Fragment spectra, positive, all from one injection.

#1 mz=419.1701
Dominant (above 60% of base peak):
419.1721 [precursor]
Major (25-60%):
309.1484 [C20H21O3+ loss of C2H6O5] 355.1542 [C21H23O5+ loss of CH2O2 + H2O] 373.1665 401.1591 [C22H25O7+ loss of H2O]
Minor (5-25%):
107.0857 [C8H11+] 119.0856 [C9H11+] 171.1170 [C13H15+] 187.1114 [C13H15O+] 281.1535 [C19H21O2+ loss of C3H6O6] 295.1331 [C19H19O3+ loss of C3H8O5] 313.1441 [C19H21O4+ loss of C3H6O4] 327.1594 [C20H23O4+ loss of C2H4O4] 337.1436 [C21H21O4+ loss of CH6O4] 341.1404 359.1511 383.1476 383.1896
Result: The ion is C22H27O8+. Observed at 321 s.

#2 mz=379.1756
Dominant (above 60% of base peak):
297.1491 [C19H21O3+ loss of CH6O4] 315.1232 [C18H19O5+ loss of C2H8O2] 315.1597 [C19H23O4+ loss of CH2O2 + H2O] 333.1338 [C18H21O6+ loss of C2H6O] 343.1549 [C20H23O5+ loss of 2 H2O] 361.1284 361.1669 379.1774 [precursor]
Major (25-60%):
213.1274 [C15H17O+ loss of C5H10O6] 227.1075 [C15H15O2+ loss of C5H12O5] 241.1227 [C16H17O2+ loss of C4H10O5] 255.1384 [C17H19O2+ loss of C3H8O5] 269.1177 [C17H17O3+ loss of C3H10O4] 269.1542 [C18H21O2+ loss of C2H6O5] 273.1491 [C17H21O3+ loss of C3H6O4] 287.1285 [C17H19O4+ loss of C3H8O3] 333.1709 [C19H25O5+ loss of CH2O2] 343.1175
Result: Ion C20H27O7+, likely [M+H]+ of C20H26O7; structure open. Observed at 321 s.

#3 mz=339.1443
Dominant (above 60% of base peak):
257.1177 [C16H17O3+ loss of CH6O4] 275.1283 [C16H19O4+ loss of CH2O2 + H2O] 293.1390 [C16H21O5+ loss of CH2O2] 303.1233 [C17H19O5+ loss of 2 H2O] 321.1335 [C17H21O6+ loss of H2O]
Major (25-60%):
159.1171 [C12H15+ loss of C5H8O7] 173.0962 [C12H13O+ loss of C5H10O6] 187.1119 [C13H15O+ loss of C4H8O6] 201.1275 [C14H17O+ loss of C3H6O6] 215.1071 [C14H15O2+ loss of C3H8O5] 229.1225 [C15H17O2+ loss of C2H6O5] 233.1172 [C14H17O3+ loss of C3H6O4] 247.1326 [C15H19O3+ loss of C2H4O4] 257.1540 261.1125 [C15H17O4+ loss of C2H6O3] 303.1595 321.1704 339.1439 [precursor]
Result: Ion C17H23O7+, likely [M+H]+ of C17H22O7; structure open. Observed at 323 s.

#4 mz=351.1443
Dominant (above 60% of base peak):
287.1285 [C17H19O4+ loss of CH2O2 + H2O] 305.1389 [C17H21O5+ loss of CH2O2] 333.1345 [C18H21O6+ loss of H2O] 351.1447 [precursor]
Major (25-60%):
157.1013 [C12H13+ loss of C6H10O7] 171.1170 [C13H15+ loss of C5H8O7] 199.1120 [C14H15O+ loss of C4H8O6] 213.1277 [C15H17O+ loss of C3H6O6] 217.1220 [C14H17O2+ loss of C4H6O5] 227.1071 [C15H15O2+ loss of C3H8O5] 241.1231 [C16H17O2+ loss of C2H6O5] 245.1173 [C15H17O3+ loss of C3H6O4] 259.1335 [C16H19O3+ loss of C2H4O4] 269.1177 [C17H17O3+ loss of CH6O4] 287.1644 315.1232 [C18H19O5+ loss of 2 H2O] 315.1598 333.1712
Result: The ion is C18H23O7+. Observed at 323 s.

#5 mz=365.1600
Dominant (above 60% of base peak):
301.1440 [C18H21O4+ loss of CH2O2 + H2O] 319.1547 [C18H23O5+ loss of CH2O2] 329.1389 [C19H21O5+ loss of 2 H2O] 347.1501 [C19H23O6+ loss of H2O] 365.1606 [precursor]
Major (25-60%):
157.1014 [C12H13+] 171.1170 [C13H15+ loss of C6H10O7] 199.1120 [C14H15O+ loss of C5H10O6] 213.1273 [C15H17O+ loss of C4H8O6] 217.1225 [C14H17O2+ loss of C5H8O5] 227.1071 [C15H15O2+ loss of C4H10O5] 241.1224 [C16H17O2+ loss of C3H8O5] 255.1381 [C17H19O2+ loss of C2H6O5] 259.1324 [C16H19O3+ loss of C3H6O4] 273.1491 [C17H21O3+ loss of C2H4O4] 283.1334 [C18H19O3+ loss of CH6O4] 287.1288 [C17H19O4+ loss of C2H6O3] 347.1121
Result: Ion C19H25O7+, likely [M+H]+ of C19H24O7; structure open. Observed at 324 s.

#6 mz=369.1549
Dominant (above 60% of base peak):
259.1334 [C16H19O3+ loss of C2H6O5] 287.1284 [C17H19O4+ loss of CH6O4] 305.1397 [C17H21O5+ loss of CH2O2 + H2O] 333.1339 [C18H21O6+ loss of 2 H2O] 351.1418
Major (25-60%):
171.1172 [C13H15+ loss of C5H10O8] 173.0964 [C12H13O+ loss of C6H12O7] 199.1122 [C14H15O+ loss of C4H10O7] 203.1068 [C13H15O2+ loss of C5H10O6] 217.1223 [C14H17O2+ loss of C4H8O6] 231.1018 [C14H15O3+ loss of C4H10O5] 231.1378 [C15H19O2+ loss of C3H6O6] 241.1227 [C16H17O2+ loss of C2H8O6] 245.1173 [C15H17O3+ loss of C3H8O5] 273.1127 [C16H17O4+ loss of C2H8O4] 291.1234 [C16H19O5+ loss of C2H6O3] 315.1234 [C18H19O5+ loss of 3 H2O] 323.1506
Result: Ion C18H25O8+, likely [M+H]+ of C18H24O8; structure open. Observed at 324 s.

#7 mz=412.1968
Dominant (above 60% of base peak):
331.1540 [C19H23O5+ loss of CH7NO3] 377.1600 [C20H25O7+ loss of H2O + NH3] 395.1729
Major (25-60%):
313.1437 [C19H21O4+ loss of CH9NO4] 331.1169 [C18H19O6+ loss of C2H11NO2] 349.1276 [C18H21O7+ loss of C2H9NO] 349.1652 [C19H25O6+ loss of CH5NO2] 359.1492 [C20H23O6+ loss of 2 H2O + NH3] 377.1211
Minor (5-25%):
229.1237 243.1384 [C16H19O2+ loss of C4H11NO6] 271.1331 [C17H19O3+ loss of C3H11NO5] 285.1486 [C18H21O3+ loss of C2H9NO5] 289.1434 [C17H21O4+ loss of C3H9NO4] 303.1592 [C18H23O4+ loss of C2H7NO4] 317.1390 [C18H21O5+ loss of C2H9NO3] 341.1383 [C20H21O5+ loss of H9NO3] 394.1481
Result: Ion C20H30NO8+, likely [M+NH4]+ of C20H26O8; structure open. Observed at 325 s.

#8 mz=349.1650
Dominant (above 60% of base peak):
285.1487 [C18H21O3+ loss of CH2O2 + H2O] 303.1596 [C18H23O4+ loss of CH2O2] 331.1178 331.1553 [C19H23O5+ loss of H2O] 349.1670 [precursor]
Major (25-60%):
157.1014 [C12H13+ loss of C7H12O6] 171.1169 [C13H15+ loss of C6H10O6] 197.1325 [C15H17+ loss of C4H8O6] 229.1221 [C15H17O2+ loss of C4H8O4] 239.1428 [C17H19O+ loss of C2H6O5] 243.1014 [C15H15O3+ loss of C4H10O3] 243.1380 [C16H19O2+ loss of C3H6O4] 257.1175 [C16H17O3+ loss of C3H8O3] 257.1537 [C17H21O2+ loss of C2H4O4] 271.1329 [C17H19O3+ loss of C2H6O3] 285.1128 [C17H17O4+ loss of C2H8O2] 303.1234 [C17H19O5+ loss of C2H6O] 313.1439 [C19H21O4+ loss of 2 H2O]
Result: The ion is C19H25O6+. Observed at 325 s.

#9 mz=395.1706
Dominant (above 60% of base peak):
271.1331 [C17H19O3+ loss of C3H8O5] 285.1488 [C18H21O3+ loss of C2H6O5] 313.1436 [C19H21O4+ loss of CH6O4] 331.1544 [C19H23O5+ loss of CH2O2 + H2O] 359.1496 [C20H23O6+ loss of 2 H2O] 377.1608 [C20H25O7+ loss of H2O] 395.1714 [precursor]
Major (25-60%):
173.0962 [C12H13O+] 215.1075 [C14H15O2+ loss of C6H12O6] 225.1279 [C16H17O+ loss of C4H10O7] 229.1226 [C15H17O2+ loss of C5H10O6] 243.1378 [C16H19O2+ loss of C4H8O6] 257.1180 [C16H17O3+ loss of C4H10O5] 267.1383 [C18H19O2+ loss of C2H8O6] 289.1439 [C17H21O4+ loss of C3H6O4] 299.1283 [C18H19O4+ loss of C2H8O4] 317.1393 [C18H21O5+ loss of C2H6O3] 349.1656 [C19H25O6+ loss of CH2O2]
Result: The ion is C20H27O8+. Observed at 326 s.

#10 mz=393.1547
Dominant (above 60% of base peak):
375.1444 [C20H23O7+ loss of H2O] 393.1542 [precursor]
Major (25-60%):
227.1066 [C15H15O2+ loss of C5H10O6] 241.1225 [C16H17O2+ loss of C4H8O6] 255.1383 [C17H19O2+ loss of C3H6O6] 269.1176 [C17H17O3+ loss of C3H8O5] 283.1334 [C18H19O3+ loss of C2H6O5] 301.1439 [C18H21O4+ loss of C2H4O4] 311.1277 [C19H19O4+ loss of CH6O4] 311.1642 329.1387 [C19H21O5+ loss of CH2O2 + H2O] 329.1754 347.1497 [C19H23O6+ loss of CH2O2] 357.1331 [C20H21O6+ loss of 2 H2O] 357.1713 375.1826
Minor (5-25%):
171.1169 [C13H15+] 287.1280 [C17H19O4+ loss of C3H6O4]
Result: The ion is C20H25O8+. Observed at 326 s.

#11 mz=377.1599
Dominant (above 60% of base peak):
313.1439 [C19H21O4+ loss of CH2O2 + H2O] 377.1609 [precursor]
Major (25-60%):
271.1334 [C17H19O3+ loss of C3H6O4] 285.1487 [C18H21O3+ loss of C2H4O4] 295.1332 [C19H19O3+ loss of CH6O4] 331.1546 [C19H23O5+ loss of CH2O2] 341.1389 [C20H21O5+ loss of 2 H2O] 359.1500 [C20H23O6+ loss of H2O]
Minor (5-25%):
157.1011 [C12H13+] 197.1326 [C15H17+ loss of C5H8O7] 211.1121 [C15H15O+ loss of C5H10O6] 225.1275 [C16H17O+ loss of C4H8O6] 229.1227 [C15H17O2+ loss of C5H8O5] 253.1230 [C17H17O2+ loss of C3H8O5] 267.1384 [C18H19O2+ loss of C2H6O5] 269.1538 [C18H21O2+ loss of C2H4O5] 299.1285 [C18H19O4+ loss of C2H6O3] 317.1392 [C18H21O5+ loss of C2H4O2]
Result: The ion is C20H25O7+. Observed at 328 s.

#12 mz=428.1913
Dominant (above 60% of base peak):
375.1418 393.1538 [C20H25O8+ loss of H2O + NH3]
Major (25-60%):
287.1286 [C17H19O4+ loss of C3H11NO5] 301.1436 [C18H21O4+ loss of C2H9NO5] 319.1544 [C18H23O5+ loss of C2H7NO4] 329.1385 [C19H21O5+ loss of CH9NO4] 333.1337 [C18H21O6+ loss of C2H9NO3] 347.1490 [C19H23O6+ loss of CH7NO3] 357.1330 [C20H21O6+ loss of H9NO3] 365.1594 [C19H25O7+ loss of CH5NO2] 375.1873 411.1666 [C20H27O9+ loss of NH3] 428.1852
Minor (5-25%):
269.1175 [C17H17O3+ loss of C3H13NO6] 305.1395 [C17H21O5+ loss of C3H9NO4] 315.1228 [C18H19O5+ loss of C2H11NO4] 329.1753 351.1440 [C18H23O7+ loss of C2H7NO2]
Result: Ion C20H30NO9+, likely [M+NH4]+ of C20H26O9; structure open. Observed at 329 s.

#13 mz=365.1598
Dominant (above 60% of base peak):
301.1439 [C18H21O4+ loss of CH2O2 + H2O] 319.1547 [C18H23O5+ loss of CH2O2] 329.1384 [C19H21O5+ loss of 2 H2O] 347.1497 [C19H23O6+ loss of H2O] 365.1600 [precursor]
Major (25-60%):
171.1167 [C13H15+ loss of C6H10O7] 213.1274 [C15H17O+ loss of C4H8O6] 227.1070 [C15H15O2+ loss of C4H10O5] 241.1223 [C16H17O2+ loss of C3H8O5] 245.1169 [C15H17O3+ loss of C4H8O4] 255.1384 [C17H19O2+ loss of C2H6O5] 257.1537 [C17H21O2+ loss of C2H4O5] 259.1333 [C16H19O3+ loss of C3H6O4] 273.1488 [C17H21O3+ loss of C2H4O4] 283.1334 [C18H19O3+ loss of CH6O4] 287.1282 [C17H19O4+ loss of C2H6O3] 301.1800 329.1756
Result: The ion is C19H25O7+. Observed at 329 s.

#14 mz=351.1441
Dominant (above 60% of base peak):
287.1283 [C17H19O4+ loss of CH2O2 + H2O] 305.1388 [C17H21O5+ loss of CH2O2] 333.1344 [C18H21O6+ loss of H2O] 351.1443 [precursor]
Major (25-60%):
157.1016 [C12H13+ loss of C6H10O7] 171.1168 [C13H15+ loss of C5H8O7] 199.1116 [C14H15O+ loss of C4H8O6] 213.1274 [C15H17O+ loss of C3H6O6] 217.1226 [C14H17O2+ loss of C4H6O5] 227.1071 [C15H15O2+ loss of C3H8O5] 241.1222 [C16H17O2+ loss of C2H6O5] 245.1170 [C15H17O3+ loss of C3H6O4] 259.1331 [C16H19O3+ loss of C2H4O4] 269.1175 [C17H17O3+ loss of CH6O4] 287.1641 315.1230 [C18H19O5+ loss of 2 H2O] 315.1595 333.1707
Result: The ion is C18H23O7+. Observed at 330 s.

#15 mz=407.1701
Dominant (above 60% of base peak):
343.1545 [C20H23O5+ loss of CH2O2 + H2O] 389.1602 [C21H25O7+ loss of H2O] 407.1707 [precursor]
Major (25-60%):
157.1014 [C12H13+] 199.1117 [C14H15O+] 227.1078 [C15H15O2+ loss of C6H12O6] 241.1225 [C16H17O2+ loss of C5H10O6] 255.1385 [C17H19O2+ loss of C4H8O6] 269.1532 [C18H21O2+ loss of C3H6O6] 283.1331 [C18H19O3+ loss of C3H8O5] 297.1492 [C19H21O3+ loss of C2H6O5] 301.1446 [C18H21O4+ loss of C3H6O4] 315.1601 [C19H23O4+ loss of C2H4O4] 325.1438 [C20H21O4+ loss of CH6O4] 329.1389 [C19H21O5+ loss of C2H6O3] 361.1659 [C20H25O6+ loss of CH2O2] 371.1491 [C21H23O6+ loss of 2 H2O]
Minor (5-25%):
269.1198
Result: Ion C21H27O8+, likely [M+H]+ of C21H26O8; structure open. Observed at 331 s.

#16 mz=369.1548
Dominant (above 60% of base peak):
245.1173 [C15H17O3+ loss of C3H8O5] 259.1331 [C16H19O3+ loss of C2H6O5] 287.1281 [C17H19O4+ loss of CH6O4] 305.1389 [C17H21O5+ loss of CH2O2 + H2O] 333.1335 [C18H21O6+ loss of 2 H2O] 351.1444 [C18H23O7+ loss of H2O]
Major (25-60%):
171.1171 [C13H15+ loss of C5H10O8] 187.1119 [C13H15O+ loss of C5H10O7] 203.1067 [C13H15O2+ loss of C5H10O6] 217.1225 [C14H17O2+ loss of C4H8O6] 241.1224 [C16H17O2+ loss of C2H8O6] 263.1276 [C15H19O4+ loss of C3H6O4] 273.1128 [C16H17O4+ loss of C2H8O4] 277.1439 [C16H21O4+ loss of C2H4O4] 287.1642 291.1231 [C16H19O5+ loss of C2H6O3] 315.1231 [C18H19O5+ loss of 3 H2O] 323.1492 [C17H23O6+ loss of CH2O2]
Result: Ion C18H25O8+, likely [M+H]+ of C18H24O8; structure open. Observed at 331 s.

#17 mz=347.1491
Dominant (above 60% of base peak):
347.1502 [precursor]
Major (25-60%):
255.1380 [C17H19O2+ loss of C2H4O4] 283.1334 [C18H19O3+ loss of CH2O2 + H2O] 301.1442 [C18H21O4+ loss of CH2O2] 329.1389 [C19H21O5+ loss of H2O] 329.1767
Minor (5-25%):
157.1013 [C12H13+ loss of C7H10O6] 159.1168 [C12H15+ loss of C7H8O6] 171.1168 [C13H15+ loss of C6H8O6] 185.0963 [C13H13O+ loss of C6H10O5] 195.1170 [C15H15+ loss of C4H8O6] 199.1119 [C14H15O+ loss of C5H8O5] 227.1065 [C15H15O2+ loss of C4H8O4] 227.1427 [C16H19O+ loss of C3H4O5] 241.1228 [C16H17O2+ loss of C3H6O4] 273.1490 [C17H21O3+ loss of C2H2O3] 283.1695 311.1281 [C19H19O4+ loss of 2 H2O]
Result: The ion is C19H23O6+. Observed at 331 s.

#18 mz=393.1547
Dominant (above 60% of base peak):
375.1441 [C20H23O7+ loss of H2O] 393.1539 [precursor]
Major (25-60%):
241.1225 [C16H17O2+ loss of C4H8O6] 255.1380 [C17H19O2+ loss of C3H6O6] 269.1184 [C17H17O3+ loss of C3H8O5] 283.1332 [C18H19O3+ loss of C2H6O5] 287.1281 [C17H19O4+ loss of C3H6O4] 301.1442 [C18H21O4+ loss of C2H4O4] 311.1280 [C19H19O4+ loss of CH6O4] 311.1644 329.1386 [C19H21O5+ loss of CH2O2 + H2O] 329.1754 347.1495 [C19H23O6+ loss of CH2O2] 357.1333 [C20H21O6+ loss of 2 H2O] 357.1705 375.1826
Minor (5-25%):
227.1071 [C15H15O2+ loss of C5H10O6] 285.1490 [C18H21O3+ loss of C2H4O5]
Result: The ion is C20H25O8+. Observed at 332 s.

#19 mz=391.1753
Dominant (above 60% of base peak):
149.0234 [C8H5O3+]
Minor (5-25%):
167.0337 [C8H7O4+] 225.1275 [C16H17O+ loss of C5H10O6] 253.1227 [C17H17O2+ loss of C4H10O5] 267.1378 [C18H19O2+ loss of C3H8O5] 281.1530 [C19H21O2+ loss of C2H6O5] 285.1482 [C18H21O3+ loss of C3H6O4] 299.1273 [C18H19O4+ loss of C3H8O3] 299.1636 [C19H23O3+ loss of C2H4O4] 309.1479 [C20H21O3+ loss of CH6O4] 327.1221 [C19H19O5+ loss of C2H8O2] 327.1591 [C20H23O4+ loss of CH2O2 + H2O] 345.1330 [C19H21O6+ loss of C2H6O] 345.1694 [C20H25O5+ loss of CH2O2] 355.1544 [C21H23O5+ loss of 2 H2O] 373.1273 373.1657 [C21H25O6+ loss of H2O] 391.1769 [precursor]
Result: The ion is C21H27O7+. Observed at 333 s.

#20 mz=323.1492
Dominant (above 60% of base peak):
231.1384 [C15H19O2+ loss of C2H4O4] 259.1331 [C16H19O3+ loss of CH2O2 + H2O] 277.1439 [C16H21O4+ loss of CH2O2] 305.1392 [C17H21O5+ loss of H2O] 323.1502 [precursor]
Major (25-60%):
145.1012 [C11H13+ loss of C6H10O6] 157.1011 [C12H13+ loss of C5H10O6] 159.1170 [C12H15+ loss of C5H8O6] 161.0965 [C11H13O+ loss of C6H10O5] 171.1169 [C13H15+ loss of C4H8O6] 199.1121 [C14H15O+ loss of C3H8O5] 203.1064 [C13H15O2+ loss of C4H8O4] 213.1269 [C15H17O+ loss of C2H6O5] 217.1226 [C14H17O2+ loss of C3H6O4] 241.1221 [C16H17O2+ loss of CH6O4] 245.1179 [C15H17O3+ loss of C2H6O3] 287.1281 [C17H19O4+ loss of 2 H2O] 305.1757
Result: The ion is C17H23O6+. Observed at 333 s.

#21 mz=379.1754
Dominant (above 60% of base peak):
297.1489 [C19H21O3+ loss of CH6O4] 315.1229 [C18H19O5+ loss of C2H8O2] 315.1595 [C19H23O4+ loss of CH2O2 + H2O] 343.1552 [C20H23O5+ loss of 2 H2O] 361.1656 [C20H25O6+ loss of H2O] 379.1767 [precursor]
Major (25-60%):
157.1012 [C12H13+] 213.1268 [C15H17O+ loss of C5H10O6] 227.1425 [C16H19O+ loss of C4H8O6] 241.1226 [C16H17O2+ loss of C4H10O5] 255.1383 [C17H19O2+ loss of C3H8O5] 269.1542 [C18H21O2+ loss of C2H6O5] 287.1284 [C17H19O4+ loss of C3H8O3] 287.1644 [C18H23O3+ loss of C2H4O4] 333.1333 [C18H21O6+ loss of C2H6O] 333.1708 [C19H25O5+ loss of CH2O2] 343.1172 361.1283
Result: The ion is C20H27O7+. Observed at 333 s.

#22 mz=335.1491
Dominant (above 60% of base peak):
335.1489 [precursor]
Major (25-60%):
229.1224 [C15H17O2+ loss of C3H6O4] 243.1382 [C16H19O2+ loss of C2H4O4] 271.1333 [C17H19O3+ loss of CH2O2 + H2O] 289.1440 [C17H21O4+ loss of CH2O2] 299.1285 [C18H19O4+ loss of 2 H2O] 317.1394 [C18H21O5+ loss of H2O]
Minor (5-25%):
145.1011 [C11H13+ loss of C7H10O6] 157.1013 [C12H13+ loss of C6H10O6] 171.1169 [C13H15+ loss of C5H8O6] 173.1325 [C13H17+ loss of C5H6O6] 183.1171 [C14H15+ loss of C4H8O6] 185.1326 [C14H17+ loss of C4H6O6] 187.1116 [C13H15O+ loss of C5H8O5] 201.1274 [C14H17O+ loss of C4H6O5] 257.1166 [C16H17O3+ loss of C2H6O3] 299.1651 317.1757
Result: The ion is C18H23O6+. Observed at 333 s.

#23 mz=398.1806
Dominant (above 60% of base peak):
317.1389 [C18H21O5+ loss of CH7NO3] 363.1440 [C19H23O7+ loss of H2O + NH3] 381.1530
Major (25-60%):
271.1334 [C17H19O3+ loss of C2H9NO5] 289.1436 [C17H21O4+ loss of C2H7NO4] 299.1282 [C18H19O4+ loss of CH9NO4] 299.1647 317.1750 335.1493 [C18H23O6+ loss of CH5NO2] 345.1332 [C19H21O6+ loss of 2 H2O + NH3] 345.1707 363.1820
Minor (5-25%):
215.1068 [C14H15O2+ loss of C5H13NO6] 243.1383 [C16H19O2+ loss of C3H9NO6] 273.1487 [C17H21O3+ loss of C2H7NO5] 275.1282 [C16H19O4+ loss of C3H9NO4] 303.1236 [C17H19O5+ loss of C2H9NO3] 321.1334 [C17H21O6+ loss of C2H7NO2]
Result: Ion C19H28NO8+, likely [M+NH4]+ of C19H24O8; structure open. Observed at 334 s.

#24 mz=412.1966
Dominant (above 60% of base peak):
331.1542 [C19H23O5+ loss of CH7NO3] 377.1608 [C20H25O7+ loss of H2O + NH3] 395.1739
Major (25-60%):
285.1486 [C18H21O3+ loss of C2H9NO5] 313.1439 [C19H21O4+ loss of CH9NO4] 349.1652 [C19H25O6+ loss of CH5NO2] 359.1494 [C20H23O6+ loss of 2 H2O + NH3]
Minor (5-25%):
229.1231 [C15H17O2+ loss of C5H13NO6] 271.1336 [C17H19O3+ loss of C3H11NO5] 289.1438 [C17H21O4+ loss of C3H9NO4] 299.1280 [C18H19O4+ loss of C2H11NO4] 303.1600 [C18H23O4+ loss of C2H7NO4] 317.1390 [C18H21O5+ loss of C2H9NO3] 331.1175 [C18H19O6+ loss of C2H11NO2] 341.1389 [C20H21O5+ loss of H9NO3] 349.1284 [C18H21O7+ loss of C2H9NO] 377.1212 412.2010 [precursor]
Result: Ion C20H30NO8+, likely [M+NH4]+ of C20H26O8; structure open. Observed at 334 s.

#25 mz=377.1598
Dominant (above 60% of base peak):
377.1605 [precursor]
Major (25-60%):
253.1231 [C17H17O2+ loss of C3H8O5] 267.1383 [C18H19O2+ loss of C2H6O5] 271.1336 [C17H19O3+ loss of C3H6O4] 285.1488 [C18H21O3+ loss of C2H4O4] 295.1334 [C19H19O3+ loss of CH6O4] 299.1286 [C18H19O4+ loss of C2H6O3] 313.1440 [C19H21O4+ loss of CH2O2 + H2O] 331.1548 [C19H23O5+ loss of CH2O2] 341.1391 [C20H21O5+ loss of 2 H2O] 359.1493 [C20H23O6+ loss of H2O]
Minor (5-25%):
119.0860 [C9H11+] 171.1166 [C13H15+] 215.1075 [C14H15O2+ loss of C6H10O5] 225.1278 [C16H17O+ loss of C4H8O6] 269.1540 [C18H21O2+ loss of C2H4O5] 317.1397 [C18H21O5+ loss of C2H4O2] 359.1888
Result: The ion is C20H25O7+. Observed at 334 s.

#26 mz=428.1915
Dominant (above 60% of base peak):
347.1492 [C19H23O6+ loss of CH7NO3] 375.1436 [C20H23O7+ loss of 2 H2O + NH3] 393.1543 [C20H25O8+ loss of H2O + NH3]
Major (25-60%):
287.1284 [C17H19O4+ loss of C3H11NO5] 301.1437 [C18H21O4+ loss of C2H9NO5] 315.1235 [C18H19O5+ loss of C2H11NO4] 329.1388 [C19H21O5+ loss of CH9NO4] 329.1754 333.1333 [C18H21O6+ loss of C2H9NO3] 347.1864 351.1448 [C18H23O7+ loss of C2H7NO2] 357.1318 365.1594 [C19H25O7+ loss of CH5NO2] 375.1819 393.1939 411.1636
Minor (5-25%):
241.1228 319.1544 [C18H23O5+ loss of C2H7NO4]
Result: The ion is C20H30NO9+. Observed at 335 s.

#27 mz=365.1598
Dominant (above 60% of base peak):
301.1440 [C18H21O4+ loss of CH2O2 + H2O] 319.1546 [C18H23O5+ loss of CH2O2] 329.1389 [C19H21O5+ loss of 2 H2O] 347.1498 [C19H23O6+ loss of H2O] 365.1605 [precursor]
Major (25-60%):
157.1013 [C12H13+] 171.1171 [C13H15+ loss of C6H10O7] 199.1117 [C14H15O+ loss of C5H10O6] 213.1276 [C15H17O+ loss of C4H8O6] 227.1073 [C15H15O2+ loss of C4H10O5] 231.1386 [C15H19O2+ loss of C4H6O5] 241.1225 [C16H17O2+ loss of C3H8O5] 255.1383 [C17H19O2+ loss of C2H6O5] 257.1537 [C17H21O2+ loss of C2H4O5] 259.1334 [C16H19O3+ loss of C3H6O4] 273.1489 [C17H21O3+ loss of C2H4O4] 283.1334 [C18H19O3+ loss of CH6O4] 287.1284 [C17H19O4+ loss of C2H6O3]
Result: The ion is C19H25O7+. Observed at 336 s.

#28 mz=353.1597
Dominant (above 60% of base peak):
229.1226 [C15H17O2+ loss of C3H8O5] 243.1384 [C16H19O2+ loss of C2H6O5] 271.1331 [C17H19O3+ loss of CH6O4] 289.1439 [C17H21O4+ loss of CH2O2 + H2O] 317.1389 [C18H21O5+ loss of 2 H2O] 335.1497 [C18H23O6+ loss of H2O] 353.1599 [precursor]
Major (25-60%):
145.1014 [C11H13+] 159.1169 [C12H15+ loss of C6H10O7] 173.0961 [C12H13O+ loss of C6H12O6] 187.1118 [C13H15O+ loss of C5H10O6] 201.1273 [C14H17O+ loss of C4H8O6] 215.1073 [C14H15O2+ loss of C4H10O5] 247.1326 [C15H19O3+ loss of C3H6O4] 257.1172 [C16H17O3+ loss of C2H8O4] 261.1484 [C16H21O3+ loss of C2H4O4] 275.1280 [C16H19O4+ loss of C2H6O3] 307.1544 [C17H23O5+ loss of CH2O2]
Result: Ion C18H25O7+, likely [M+H]+ of C18H24O7; structure open. Observed at 336 s.

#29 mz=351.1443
Dominant (above 60% of base peak):
287.1284 [C17H19O4+ loss of CH2O2 + H2O] 287.1643 305.1389 [C17H21O5+ loss of CH2O2] 333.1343 [C18H21O6+ loss of H2O] 333.1711 351.1442 [precursor]
Major (25-60%):
157.1013 [C12H13+ loss of C6H10O7] 171.1169 [C13H15+ loss of C5H8O7] 199.1117 [C14H15O+ loss of C4H8O6] 217.1221 [C14H17O2+ loss of C4H6O5] 227.1071 [C15H15O2+ loss of C3H8O5] 241.1228 [C16H17O2+ loss of C2H6O5] 245.1171 [C15H17O3+ loss of C3H6O4] 259.1331 [C16H19O3+ loss of C2H4O4] 269.1173 [C17H17O3+ loss of CH6O4] 269.1537 315.1230 [C18H19O5+ loss of 2 H2O] 315.1592
Result: The ion is C18H23O7+. Observed at 336 s.

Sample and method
Source given for the study: environmental samples
MS platform: Q Exactive
Preparation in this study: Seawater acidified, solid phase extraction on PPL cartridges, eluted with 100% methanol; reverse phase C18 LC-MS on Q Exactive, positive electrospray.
Extract: solid phase extraction (PPL), methanol
Method: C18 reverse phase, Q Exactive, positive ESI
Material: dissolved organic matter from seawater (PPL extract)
Title: Lab ETNP 2017 and 2018
Tags: DOM, marine metabolomes
Repository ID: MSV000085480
